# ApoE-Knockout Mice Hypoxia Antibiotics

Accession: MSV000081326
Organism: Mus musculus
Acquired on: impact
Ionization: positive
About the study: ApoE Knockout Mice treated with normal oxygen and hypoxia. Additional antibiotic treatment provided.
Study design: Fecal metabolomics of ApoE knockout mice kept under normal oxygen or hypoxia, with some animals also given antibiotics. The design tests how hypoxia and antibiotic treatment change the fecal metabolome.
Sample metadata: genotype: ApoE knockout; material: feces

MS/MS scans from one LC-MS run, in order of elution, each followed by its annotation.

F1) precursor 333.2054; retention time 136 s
strong (>30%): 117.0686 119.0879 131.0865 [C10H11+] 133.1016 [C10H13+] 143.0849 [C11H11+] 145.1008 [C11H13+] 147.0813 [C10H11O+] 147.1180 [C11H15+] 149.0994 155.0863 [C12H11+] 157.1008 [C12H13+] 169.1026 [C13H13+] 175.1124 [C12H15O+] 181.1007 [C14H13+] 183.1174 [C14H15+] 185.1320 [C14H17+] 189.1284 [C13H17O+] 195.1165 211.1155 211.1480 [C16H19+] 225.1652 [C17H21+] 227.1443 [C16H19O+] 251.1800 [C19H23+ loss of CH6O4] 269.1911 [C19H25O+ loss of CH2O2 + H2O] 297.1816 315.1959 [C20H27O3+ loss of H2O]
medium (5-30%): 159.1191 173.0974 [C12H13O+]
Annotation: The ion is C20H29O4+.

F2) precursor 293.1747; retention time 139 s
strong (>30%): 105.0704 [C8H9+] 119.0844 133.1013 [C10H13+] 145.1012 [C11H13+] 159.1177 [C12H15+] 169.1010 171.1187 [C13H15+] 173.0974 [C12H13O+] 183.1190 187.1488 [C14H19+] 201.1637 [C15H21+ loss of C2H4O4] 211.1492 [C16H19+ loss of CH6O4] 229.1589 [C16H21O+ loss of CH2O2 + H2O] 247.1673
medium (5-30%): 107.0481 107.0859 [C8H11+] 109.1012 [C8H13+] 123.1151 131.0865 [C10H11+] 147.1170 [C11H15+] 155.0856 [C12H11+] 159.0821 [C11H11O+] 185.1332 [C14H17+] 196.1264 [C15H16+•] 215.1428 [C15H19O+ loss of C2H6O3] 230.1626 248.1716 275.1661 [C17H23O3+ loss of H2O]
Annotation: Ion C17H25O4+, likely [M+H]+ of C17H24O4; structure open.
Chance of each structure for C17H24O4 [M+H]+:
Aquilarabietic acid K, CC1(C(=O)O)CCCC2(C)C3CCC(=O)CC3C(=O)CC12, p=37%
CC1(C(=O)O)CCCC2(C)C3CCC(=O)C(O)=C3CCC12, p=6%
CC1(C(=O)O)CCCC2(C)C1CCC13OC1C(=O)CCC23, p=4%
something else, p=53%

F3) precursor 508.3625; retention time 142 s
strong (>30%): 100.0757 [C5H10NO+] 118.0865 [C5H12NO2+]
medium (5-30%): 95.0849 [C7H11+] 101.0601 [C5H9O2+] 101.0788 119.0862 [C9H11+] 133.1044 145.0983 147.1166 [C11H15+] 149.1345 159.1188 161.1329 [C12H17+] 171.1183 [C13H15+] 173.1308 175.1498 [C13H19+] 187.1470 200.1282 [C10H18NO3+] 209.1342 [C16H17+] 211.1483 [C16H19+] 253.1593 [C18H21O+] 257.1957 337.2517 355.2613 454.3267 455.3336 472.3404 [C29H46NO4+ loss of 2 H2O] 473.3429 490.3454
Annotation: Ion C29H50NO6+, likely [M+H]+ of C29H49NO6; structure open. Class: Steroids and steroid derivatives.

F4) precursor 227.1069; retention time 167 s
strong (>30%): 121.0642 [C8H9O+] 152.0614 [C12H8+•] 165.0704 [C13H9+ loss of C2H6O2] 166.0760 177.0707 [C14H9+ loss of CH6O2] 178.0778 [C14H10+•] 183.0780 194.0728 [C14H10O+•] 195.0802 [C14H11O+ loss of CH4O] 211.0757 [C14H11O2+ loss of CH4]
medium (5-30%): 91.0549 [C7H7+] 103.0529 105.0346 [C7H5O+] 115.0537 [C9H7+] 123.0410 129.0722 141.0706 [C11H9+ loss of C4H6O2] 149.0495 155.0888 159.0760 167.0859 [C13H11+ loss of C2H4O2] 169.0648 [C12H9O+ loss of C3H6O] 179.0828 184.0849 193.0616 197.0593 [C13H9O2+ loss of C2H6] 212.0851 [C14H12O2+•] 213.0885
Annotation: The ion is C15H15O2+. Class: Stilbenes.

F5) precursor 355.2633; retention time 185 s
strong (>30%): 105.0701 [C8H9+] 107.0859 [C8H11+] 109.1005 [C8H13+] 119.0861 [C9H11+] 121.1010 [C9H13+] 133.1022 [C10H13+] 135.1173 [C10H15+] 145.1006 [C11H13+] 147.1184 [C11H15+] 149.1318 [C11H17+] 159.1200 161.1337 [C12H17+] 175.1478 [C13H19+] 187.1497 [C14H19+] 189.1656 [C14H21+] 195.1405 201.1642 [C15H21+] 215.1797 [C16H23+] 221.1542 229.1576 247.1694 275.1992 301.2161
medium (5-30%): 95.0842 163.1506 173.1339 [C13H17+] 211.1466 213.1628
Annotation: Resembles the [M+H-2H2O]+ spectrum of a known compound (COC(=O)CCC(C)C1CCC2C3C(O)CC4CC(O)CCC4(C)C3CCC12C, m/z 371.2945); the precursor differs by -CH4. (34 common, 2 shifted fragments) That gives C24H35O2+. The scaffold is a hypothesis.

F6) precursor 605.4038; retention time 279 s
strong (>30%): 165.0920 [C10H13O2+]
medium (5-30%): 140.0690 149.0934 166.0952 205.1222 [C13H17O2+] 382.2542
weak (<5%): 95.0734 97.0989 99.0456 101.0872 107.0861 [C8H11+] 109.1012 123.1155 141.0206 141.0708 155.0869 [C12H11+] 184.8938 199.1495 206.1283 207.1589 [C10H23O4+] 291.2046 305.1682 309.0872 325.0137 429.3723 [C29H49O2+] 442.7384 487.2884 492.2530
Annotation: The ion is C35H57O8+. Class: Prenol lipids.
